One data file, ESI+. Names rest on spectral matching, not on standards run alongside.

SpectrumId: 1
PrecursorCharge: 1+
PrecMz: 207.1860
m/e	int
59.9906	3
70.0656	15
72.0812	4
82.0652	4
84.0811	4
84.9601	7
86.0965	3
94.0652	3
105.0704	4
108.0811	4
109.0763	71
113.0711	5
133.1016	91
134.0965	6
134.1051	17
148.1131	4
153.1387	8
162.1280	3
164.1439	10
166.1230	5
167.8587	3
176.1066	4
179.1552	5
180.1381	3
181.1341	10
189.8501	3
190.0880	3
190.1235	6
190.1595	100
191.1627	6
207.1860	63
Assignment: C13H23N2+; most likely C13H22N2 as [M+H]+. No structure assigned. Likely class: Benzene and substituted derivatives. Confidence 0.97. Observed at 207 s.
Assigned peaks: 207.1860 C13H23N2+ (precursor); 190.1595 C13H20N+ (NH3 lost); 179.1552 C11H19N2+ (C2H4 lost); 164.1439 C11H18N+ (C2H5N lost); 153.1387 C9H17N2+ (C4H6 lost); 134.0965 C9H12N+ (C4H11N lost); 133.1016 C10H13+ (C3H10N2 lost); 109.0763 C6H9N2+ (C7H14 lost); 82.0652 C5H8N+; 70.0656 C4H8N+

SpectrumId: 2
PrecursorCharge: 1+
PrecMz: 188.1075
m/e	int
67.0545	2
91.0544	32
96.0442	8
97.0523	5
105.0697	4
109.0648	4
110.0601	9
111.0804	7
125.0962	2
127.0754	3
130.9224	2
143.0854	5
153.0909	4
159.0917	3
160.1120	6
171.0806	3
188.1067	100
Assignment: Composition C12H14NO+; not identified further. Confidence 0.98. Observed at 208 s.
Assigned peaks: 188.1067 C12H14NO+ (precursor); 171.0806 C12H11O+ (NH3 lost); 160.1120 C11H14N+ (CO lost); 143.0854 C11H11+ (CH3NO lost); 111.0804 C7H11O+ (C5H3N lost); 110.0601 C6H8NO+ (C6H6 lost); 109.0648 C7H9O+ (C5H5N lost); 105.0697 C8H9+ (C4H5NO lost); 96.0442 C5H6NO+ (C7H8 lost); 91.0544 C7H7+ (C5H7NO lost); 67.0545 C5H7+

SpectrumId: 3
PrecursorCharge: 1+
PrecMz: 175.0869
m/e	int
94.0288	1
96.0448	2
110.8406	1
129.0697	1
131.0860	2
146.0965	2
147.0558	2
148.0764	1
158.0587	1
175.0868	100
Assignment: Composition C10H11N2O+; not identified further. Confidence 0.98. Observed at 205 s.
Assigned peaks: 175.0868 C10H11N2O+ (precursor); 148.0764 C9H10NO+ (HCN lost); 147.0558 C8H7N2O+ (C2H4 lost); 96.0448 C5H6NO+ (C5H5N lost); 94.0288 C5H4NO+ (C5H7N lost)

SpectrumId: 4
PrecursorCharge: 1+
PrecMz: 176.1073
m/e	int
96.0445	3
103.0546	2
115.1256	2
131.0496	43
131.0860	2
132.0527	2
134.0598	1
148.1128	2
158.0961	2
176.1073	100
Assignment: Composition C11H14NO+; not identified further. Confidence 1.00. Observed at 207 s.
Assigned peaks: 176.1073 C11H14NO+ (precursor); 158.0961 C11H12N+ (H2O lost); 131.0860 C10H11+ (CH3NO lost); 131.0496 C9H7O+ (C2H7N lost); 103.0546 C8H7+ (C3H7NO lost); 96.0445 C5H6NO+ (C6H8 lost)

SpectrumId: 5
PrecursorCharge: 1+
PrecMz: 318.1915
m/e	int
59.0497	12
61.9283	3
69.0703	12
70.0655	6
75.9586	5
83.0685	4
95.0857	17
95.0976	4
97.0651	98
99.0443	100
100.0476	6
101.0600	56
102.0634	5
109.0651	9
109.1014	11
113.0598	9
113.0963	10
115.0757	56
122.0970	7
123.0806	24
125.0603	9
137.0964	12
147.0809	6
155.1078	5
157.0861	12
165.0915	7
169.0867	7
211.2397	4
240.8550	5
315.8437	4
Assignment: Composition C15H28NO6+; not identified further. Confidence 0.98. Observed at 206 s.
Assigned peaks: 169.0867 C9H13O3+; 165.0915 C10H13O2+; 157.0861 C8H13O3+; 155.1078 C9H15O2+; 147.0809 C10H11O+; 137.0964 C9H13O+; 125.0603 C7H9O2+; 123.0806 C8H11O+; 115.0757 C6H11O2+; 113.0963 C7H13O+; 113.0598 C6H9O2+; 109.1014 C8H13+; 109.0651 C7H9O+; 101.0600 C5H9O2+; 99.0443 C5H7O2+; 97.0651 C6H9O+; 95.0857 C7H11+; 69.0703 C5H9+; 59.0497 C3H7O+

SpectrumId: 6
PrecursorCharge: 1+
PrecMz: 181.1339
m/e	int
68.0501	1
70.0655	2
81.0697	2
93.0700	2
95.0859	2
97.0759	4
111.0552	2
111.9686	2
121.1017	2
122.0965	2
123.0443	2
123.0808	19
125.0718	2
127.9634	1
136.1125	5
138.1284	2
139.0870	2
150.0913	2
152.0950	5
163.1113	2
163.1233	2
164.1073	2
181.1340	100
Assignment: Composition C10H17N2O+; not identified further. Confidence 1.00. Observed at 202 s.
Assigned peaks: 181.1340 C10H17N2O+ (precursor); 164.1073 C10H14NO+ (NH3 lost); 163.1233 C10H15N2+ (H2O lost); 152.0950 C8H12N2O+•; 150.0913 C9H12NO+ (CH5N lost); 139.0870 C7H11N2O+ (C3H6 lost); 138.1284 C9H16N+ (HNCO lost); 136.1125 C9H14N+ (CH3NO lost); 125.0718 C6H9N2O+ (C4H8 lost); 123.0808 C8H11O+ (C2H6N2 lost); 122.0965 C8H12N+ (C2H5NO lost); 121.1017 C9H13+ (CH4N2O lost); 111.0552 C5H7N2O+ (C5H10 lost); 97.0759 C5H9N2+ (C5H8O lost); 95.0859 C7H11+ (C3H6N2O lost); 93.0700 C7H9+ (C3H8N2O lost); 81.0697 C6H9+; 70.0655 C4H8N+; 68.0501 C4H6N+

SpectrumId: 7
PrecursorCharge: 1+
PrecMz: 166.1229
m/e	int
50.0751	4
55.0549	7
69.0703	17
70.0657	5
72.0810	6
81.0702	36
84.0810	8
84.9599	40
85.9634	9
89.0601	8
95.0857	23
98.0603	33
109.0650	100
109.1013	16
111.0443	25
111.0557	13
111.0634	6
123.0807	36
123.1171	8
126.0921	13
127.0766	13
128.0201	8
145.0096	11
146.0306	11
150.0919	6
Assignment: Composition C10H16NO+; not identified further. Confidence 0.99. Observed at 206 s.
Assigned peaks: 150.0919 C9H12NO+ (CH4 lost); 126.0921 C7H12NO+ (C3H4 lost); 123.1171 C9H15+ (HNCO lost); 123.0807 C8H11O+ (C2H5N lost); 109.1013 C8H13+ (C2H3NO lost); 109.0650 C7H9O+ (C3H7N lost); 98.0603 C5H8NO+ (C5H8 lost); 95.0857 C7H11+ (C3H5NO lost); 84.0810 C5H10N+ (C5H6O lost); 81.0702 C6H9+ (C4H7NO lost); 72.0810 C4H10N+ (C6H6O lost); 70.0657 C4H8N+ (C6H8O lost); 69.0703 C5H9+ (C5H7NO lost); 55.0549 C4H7+

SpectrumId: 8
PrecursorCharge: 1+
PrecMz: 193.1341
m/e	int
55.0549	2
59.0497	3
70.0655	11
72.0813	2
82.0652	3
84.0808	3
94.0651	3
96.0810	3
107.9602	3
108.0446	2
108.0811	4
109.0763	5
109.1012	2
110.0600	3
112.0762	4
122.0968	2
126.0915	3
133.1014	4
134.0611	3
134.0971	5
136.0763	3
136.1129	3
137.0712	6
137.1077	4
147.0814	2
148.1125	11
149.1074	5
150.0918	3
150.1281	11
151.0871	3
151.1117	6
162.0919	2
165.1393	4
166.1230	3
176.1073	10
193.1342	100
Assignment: Tentative composition C11H17N2O+. Confidence 0.88. Observed at 202 s.
Assigned peaks: 193.1342 C11H17N2O+ (precursor); 176.1073 C11H14NO+ (NH3 lost); 166.1230 C10H16NO+ (HCN lost); 165.1393 C10H17N2+ (CO lost); 162.0919 C10H12NO+ (CH5N lost); 151.1117 C10H15O+ (CH2N2 lost); 151.0871 C8H11N2O+ (C3H6 lost); 150.1281 C10H16N+ (HNCO lost); 150.0918 C9H12NO+ (C2H5N lost); 149.1074 C9H13N2+ (C2H4O lost); 148.1125 C10H14N+ (CH3NO lost); 147.0814 C10H11O+ (CH6N2 lost); 137.1077 C8H13N2+ (C3H4O lost); 137.0712 C7H9N2O+ (C4H8 lost); 136.1129 C9H14N+ (C2H3NO lost); 136.0763 C8H10NO+ (C3H7N lost); 134.0971 C9H12N+ (C2H5NO lost); 134.0611 C8H8NO+ (C3H9N lost); 133.1014 C10H13+ (CH4N2O lost); 126.0915 C7H12NO+ (C4H5N lost); 122.0968 C8H12N+ (C3H5NO lost); 112.0762 C6H10NO+ (C5H7N lost); 110.0600 C6H8NO+ (C5H9N lost); 109.1012 C8H13+ (C3H4N2O lost); 109.0763 C6H9N2+ (C5H8O lost); 108.0811 C7H10N+ (C4H7NO lost); 108.0446 C6H6NO+ (C5H11N lost); 96.0810 C6H10N+ (C5H7NO lost); 94.0651 C6H8N+ (C5H9NO lost); 84.0808 C5H10N+; 82.0652 C5H8N+; 72.0813 C4H10N+; 70.0655 C4H8N+; 59.0497 C3H7O+; 55.0549 C4H7+

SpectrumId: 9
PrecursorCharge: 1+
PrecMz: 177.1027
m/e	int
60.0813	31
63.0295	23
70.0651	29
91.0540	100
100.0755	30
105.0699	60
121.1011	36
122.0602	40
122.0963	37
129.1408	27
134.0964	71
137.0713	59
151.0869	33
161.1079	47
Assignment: Tentative composition C10H13N2O+. Confidence 0.82. Observed at 202 s.
Assigned peaks: 151.0869 C8H11N2O+ (C2H2 lost); 137.0713 C7H9N2O+ (C3H4 lost); 134.0964 C9H12N+ (HNCO lost); 122.0963 C8H12N+ (C2HNO lost); 122.0602 C7H8NO+ (C3H5N lost); 121.1011 C9H13+ (CN2O lost); 105.0699 C8H9+ (C2H4N2O lost); 100.0755 C5H10NO+ (C5H3N lost); 91.0540 C7H7+ (C3H6N2O lost); 70.0651 C4H8N+

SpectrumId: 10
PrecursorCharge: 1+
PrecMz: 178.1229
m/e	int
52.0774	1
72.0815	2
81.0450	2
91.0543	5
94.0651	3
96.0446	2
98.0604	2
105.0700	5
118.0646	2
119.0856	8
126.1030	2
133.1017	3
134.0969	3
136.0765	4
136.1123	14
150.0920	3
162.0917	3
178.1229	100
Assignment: Composition C11H16NO+; not identified further. Confidence 1.00. Observed at 205 s.
Assigned peaks: 178.1229 C11H16NO+ (precursor); 162.0917 C10H12NO+ (CH4 lost); 150.0920 C9H12NO+ (C2H4 lost); 136.1123 C9H14N+ (C2H2O lost); 136.0765 C8H10NO+ (C3H6 lost); 134.0969 C9H12N+ (C2H4O lost); 133.1017 C10H13+ (CH3NO lost); 119.0856 C9H11+ (C2H5NO lost); 118.0646 C8H8N+ (C3H8O lost); 105.0700 C8H9+ (C3H7NO lost); 98.0604 C5H8NO+ (C6H8 lost); 96.0446 C5H6NO+ (C6H10 lost); 94.0651 C6H8N+ (C5H8O lost); 91.0543 C7H7+ (C4H9NO lost); 72.0815 C4H10N+

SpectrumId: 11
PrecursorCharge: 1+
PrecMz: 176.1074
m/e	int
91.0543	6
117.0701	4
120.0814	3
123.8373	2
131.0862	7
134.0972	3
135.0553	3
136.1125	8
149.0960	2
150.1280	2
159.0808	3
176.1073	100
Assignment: Composition C11H14NO+; not identified further. Confidence 0.99. Observed at 203 s.
Assigned peaks: 176.1073 C11H14NO+ (precursor); 159.0808 C11H11O+ (NH3 lost); 149.0960 C10H13O+ (HCN lost); 134.0972 C9H12N+ (C2H2O lost); 131.0862 C10H11+ (CH3NO lost); 120.0814 C8H10N+ (C3H4O lost); 117.0701 C9H9+ (C2H5NO lost); 91.0543 C7H7+ (C4H7NO lost)

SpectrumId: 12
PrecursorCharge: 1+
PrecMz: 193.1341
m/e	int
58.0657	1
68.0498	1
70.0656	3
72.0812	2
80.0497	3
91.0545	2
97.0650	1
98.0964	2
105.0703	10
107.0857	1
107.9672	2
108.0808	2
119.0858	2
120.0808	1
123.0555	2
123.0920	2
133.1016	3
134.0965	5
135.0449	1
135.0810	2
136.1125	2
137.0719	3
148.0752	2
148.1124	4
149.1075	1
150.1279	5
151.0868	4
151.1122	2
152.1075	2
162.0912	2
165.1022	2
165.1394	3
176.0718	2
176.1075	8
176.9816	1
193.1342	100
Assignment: Tentative composition C11H17N2O+. Confidence 0.82. Observed at 207 s.
Assigned peaks: 193.1342 C11H17N2O+ (precursor); 176.1075 C11H14NO+ (NH3 lost); 165.1394 C10H17N2+ (CO lost); 165.1022 C9H13N2O+ (C2H4 lost); 162.0912 C10H12NO+ (CH5N lost); 152.1075 C9H14NO+ (C2H3N lost); 151.1122 C10H15O+ (CH2N2 lost); 151.0868 C8H11N2O+ (C3H6 lost); 150.1279 C10H16N+ (HNCO lost); 149.1075 C9H13N2+ (C2H4O lost); 148.1124 C10H14N+ (CH3NO lost); 148.0752 C9H10NO+ (C2H7N lost); 137.0719 C7H9N2O+ (C4H8 lost); 136.1125 C9H14N+ (C2H3NO lost); 135.0810 C9H11O+ (C2H6N2 lost); 134.0965 C9H12N+ (C2H5NO lost); 133.1016 C10H13+ (CH4N2O lost); 123.0920 C7H11N2+ (C4H6O lost); 123.0555 C6H7N2O+ (C5H10 lost); 120.0808 C8H10N+ (C3H7NO lost); 119.0858 C9H11+ (C2H6N2O lost); 108.0808 C7H10N+ (C4H7NO lost); 107.0857 C8H11+ (C3H6N2O lost); 105.0703 C8H9+ (C3H8N2O lost); 98.0964 C6H12N+ (C5H5NO lost); 97.0650 C6H9O+ (C5H8N2 lost); 91.0545 C7H7+; 80.0497 C5H6N+; 72.0812 C4H10N+; 70.0656 C4H8N+; 68.0498 C4H6N+; 58.0657 C3H8N+

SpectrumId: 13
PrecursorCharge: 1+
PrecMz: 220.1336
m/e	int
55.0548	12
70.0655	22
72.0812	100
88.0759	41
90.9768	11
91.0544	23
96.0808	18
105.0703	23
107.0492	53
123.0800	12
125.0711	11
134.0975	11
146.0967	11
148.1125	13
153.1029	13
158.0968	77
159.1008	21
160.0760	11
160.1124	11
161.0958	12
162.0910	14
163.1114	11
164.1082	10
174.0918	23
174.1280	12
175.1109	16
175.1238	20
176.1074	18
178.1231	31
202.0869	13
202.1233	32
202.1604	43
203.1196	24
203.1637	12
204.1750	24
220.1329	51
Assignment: Composition C13H18NO2+; not identified further. Confidence 0.98. Observed at 208 s.
Assigned peaks: 220.1329 C13H18NO2+ (precursor); 202.1233 C13H16NO+ (H2O lost); 178.1231 C11H16NO+ (C2H2O lost); 176.1074 C11H14NO+ (C2H4O lost); 174.1280 C12H16N+ (CH2O2 lost); 174.0918 C11H12NO+ (C2H6O lost); 164.1082 C10H14NO+ (C3H4O lost); 163.1114 C11H15O+ (C2H3NO lost); 162.0910 C10H12NO+ (C3H6O lost); 161.0958 C11H13O+ (C2H5NO lost); 160.1124 C11H14N+ (C2H4O2 lost); 160.0760 C10H10NO+ (C3H8O lost); 158.0968 C11H12N+ (C2H6O2 lost); 148.1125 C10H14N+ (C3H4O2 lost); 146.0967 C10H12N+ (C3H6O2 lost); 134.0975 C9H12N+ (C4H6O2 lost); 123.0800 C8H11O+ (C5H7NO lost); 107.0492 C7H7O+; 105.0703 C8H9+; 96.0808 C6H10N+; 91.0544 C7H7+; 88.0759 C4H10NO+; 72.0812 C4H10N+; 70.0655 C4H8N+; 55.0548 C4H7+

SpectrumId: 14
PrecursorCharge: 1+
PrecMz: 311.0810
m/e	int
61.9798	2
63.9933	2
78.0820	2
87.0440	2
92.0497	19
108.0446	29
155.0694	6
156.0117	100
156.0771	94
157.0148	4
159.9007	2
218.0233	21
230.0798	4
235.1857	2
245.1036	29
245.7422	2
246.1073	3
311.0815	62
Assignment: C12H14N4O4S, seen as [M+H]+. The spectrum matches Sulfadimethoxine, COc1cc(NS(=O)(=O)c2ccc(N)cc2)nc(OC)n1 (MSI level 2). Belongs to Benzenoids / Benzene and substituted derivatives. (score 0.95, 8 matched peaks). Observed at 204 s.
Assigned peaks: 311.0815 C12H15N4O4S+ (precursor); 245.1036 C12H13N4O2+ (H2O2S lost); 218.0233 C6H8N3O4S+ (piece *S(=O)(=O)Nc1cc(OC)nc(OC)n1); 156.0771 C6H10N3O2+ (piece *Nc1cc(OC)nc(OC)n1); 156.0117 C6H6NO2S+ (piece *S(=O)(=O)c1ccc(N)cc1); 108.0446 C6H6NO+; 92.0497 C6H6N+ (piece *c1ccc(N)cc1)

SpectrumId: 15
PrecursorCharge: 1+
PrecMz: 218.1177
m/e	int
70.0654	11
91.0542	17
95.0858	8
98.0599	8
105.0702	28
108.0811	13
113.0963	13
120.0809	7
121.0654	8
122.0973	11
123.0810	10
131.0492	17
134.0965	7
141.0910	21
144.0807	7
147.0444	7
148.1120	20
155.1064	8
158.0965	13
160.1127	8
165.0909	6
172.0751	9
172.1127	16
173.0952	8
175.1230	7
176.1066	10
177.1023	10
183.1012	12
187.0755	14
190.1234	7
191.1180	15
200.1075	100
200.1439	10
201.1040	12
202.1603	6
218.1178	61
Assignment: C13H16NO2+; most likely C13H15NO2 as [M+H]+. No structure assigned. Confidence 0.77. Observed at 201 s.
Assigned peaks: 218.1178 C13H16NO2+ (precursor); 200.1075 C13H14NO+ (H2O lost); 190.1234 C12H16NO+ (CO lost); 187.0755 C12H11O2+ (CH5N lost); 176.1066 C11H14NO+ (C2H2O lost); 172.1127 C12H14N+ (CH2O2 lost); 172.0751 C11H10NO+ (C2H6O lost); 165.0909 C10H13O2+ (C3H3N lost); 160.1127 C11H14N+ (C2H2O2 lost); 158.0965 C11H12N+ (C2H4O2 lost); 148.1120 C10H14N+ (C3H2O2 lost); 147.0444 C9H7O2+ (C4H9N lost); 144.0807 C10H10N+ (C3H6O2 lost); 141.0910 C8H13O2+ (C5H3N lost); 134.0965 C9H12N+ (C4H4O2 lost); 131.0492 C9H7O+ (C4H9NO lost); 123.0810 C8H11O+ (C5H5NO lost); 122.0973 C8H12N+ (C5H4O2 lost); 121.0654 C8H9O+ (C5H7NO lost); 120.0809 C8H10N+ (C5H6O2 lost); 113.0963 C7H13O+; 108.0811 C7H10N+; 105.0702 C8H9+; 98.0599 C5H8NO+; 95.0858 C7H11+; 91.0542 C7H7+; 70.0654 C4H8N+

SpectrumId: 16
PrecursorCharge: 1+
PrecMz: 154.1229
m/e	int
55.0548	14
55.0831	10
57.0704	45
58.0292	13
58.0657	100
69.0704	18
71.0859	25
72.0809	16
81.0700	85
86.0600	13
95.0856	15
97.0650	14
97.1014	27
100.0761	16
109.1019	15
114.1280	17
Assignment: Composition C9H16NO+; not identified further. Confidence 0.99. Observed at 203 s.
Assigned peaks: 109.1019 C8H13+ (CH3NO lost); 100.0761 C5H10NO+ (C4H6 lost); 97.1014 C7H13+ (C2H3NO lost); 97.0650 C6H9O+ (C3H7N lost); 95.0856 C7H11+ (C2H5NO lost); 86.0600 C4H8NO+ (C5H8 lost); 81.0700 C6H9+ (C3H7NO lost); 72.0809 C4H10N+ (C5H6O lost); 71.0859 C5H11+ (C4H5NO lost); 69.0704 C5H9+ (C4H7NO lost); 58.0657 C3H8N+ (C6H8O lost); 58.0292 C2H4NO+ (C7H12 lost); 57.0704 C4H9+ (C5H7NO lost); 55.0548 C4H7+ (C5H9NO lost)

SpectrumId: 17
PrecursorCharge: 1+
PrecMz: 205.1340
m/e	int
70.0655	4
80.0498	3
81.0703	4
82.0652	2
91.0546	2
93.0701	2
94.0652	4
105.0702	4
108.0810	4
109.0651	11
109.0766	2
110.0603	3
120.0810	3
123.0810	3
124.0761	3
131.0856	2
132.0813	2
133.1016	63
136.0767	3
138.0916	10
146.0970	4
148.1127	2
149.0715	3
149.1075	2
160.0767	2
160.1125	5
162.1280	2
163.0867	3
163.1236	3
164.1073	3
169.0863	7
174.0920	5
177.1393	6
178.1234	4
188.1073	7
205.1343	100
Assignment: Composition C12H17N2O+; not identified further. Confidence 0.99. Observed at 208 s.
Assigned peaks: 205.1343 C12H17N2O+ (precursor); 188.1073 C12H14NO+ (NH3 lost); 178.1234 C11H16NO+ (HCN lost); 177.1393 C11H17N2+ (CO lost); 174.0920 C11H12NO+ (CH5N lost); 164.1073 C10H14NO+ (C2H3N lost); 163.1236 C10H15N2+ (C2H2O lost); 163.0867 C9H11N2O+ (C3H6 lost); 160.1125 C11H14N+ (CH3NO lost); 149.0715 C8H9N2O+ (C4H8 lost); 146.0970 C10H12N+ (C2H5NO lost); 138.0916 C8H12NO+ (C4H5N lost); 136.0767 C8H10NO+ (C4H7N lost); 133.1016 C10H13+ (C2H4N2O lost); 124.0761 C7H10NO+ (C5H7N lost); 123.0810 C8H11O+ (C4H6N2 lost); 120.0810 C8H10N+ (C4H7NO lost); 110.0603 C6H8NO+ (C6H9N lost); 109.0651 C7H9O+ (C5H8N2 lost); 108.0810 C7H10N+ (C5H7NO lost); 105.0702 C8H9+; 94.0652 C6H8N+; 81.0703 C6H9+; 80.0498 C5H6N+; 70.0655 C4H8N+

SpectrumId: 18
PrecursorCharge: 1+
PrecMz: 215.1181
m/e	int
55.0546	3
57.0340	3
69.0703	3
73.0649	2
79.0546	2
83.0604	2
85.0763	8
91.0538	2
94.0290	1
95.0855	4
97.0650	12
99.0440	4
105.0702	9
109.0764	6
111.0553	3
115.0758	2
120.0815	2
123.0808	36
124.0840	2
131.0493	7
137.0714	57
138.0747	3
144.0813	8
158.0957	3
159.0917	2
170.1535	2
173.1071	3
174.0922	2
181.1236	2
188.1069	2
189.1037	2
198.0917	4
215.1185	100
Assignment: Composition C13H15N2O+; not identified further. Confidence 0.97. Observed at 207 s.
Assigned peaks: 215.1185 C13H15N2O+ (precursor); 198.0917 C13H12NO+ (NH3 lost); 173.1071 C11H13N2+ (C2H2O lost); 144.0813 C10H10N+ (C3H5NO lost); 137.0714 C7H9N2O+ (C6H6 lost); 131.0493 C9H7O+ (C4H8N2 lost); 123.0808 C8H11O+ (C5H4N2 lost); 111.0553 C5H7N2O+; 109.0764 C6H9N2+; 105.0702 C8H9+; 97.0650 C6H9O+; 95.0855 C7H11+; 91.0538 C7H7+; 85.0763 C4H9N2+; 69.0703 C5H9+; 57.0340 C3H5O+; 55.0546 C4H7+

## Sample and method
Organism or sample type: Homo sapiens
MS platform: Q Exactive
Preparation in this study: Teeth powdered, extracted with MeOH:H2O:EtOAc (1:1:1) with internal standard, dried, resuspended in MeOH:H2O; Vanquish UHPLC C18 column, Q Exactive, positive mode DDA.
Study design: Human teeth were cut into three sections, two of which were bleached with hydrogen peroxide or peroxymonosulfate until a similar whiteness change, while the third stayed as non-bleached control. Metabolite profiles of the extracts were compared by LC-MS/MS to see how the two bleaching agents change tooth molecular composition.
Material: tooth crown (enamel and dentin)
Treatment: hydrogen peroxide bleaching
Method: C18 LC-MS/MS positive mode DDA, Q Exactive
Dataset: phase 3 300 human teeth samples
Repository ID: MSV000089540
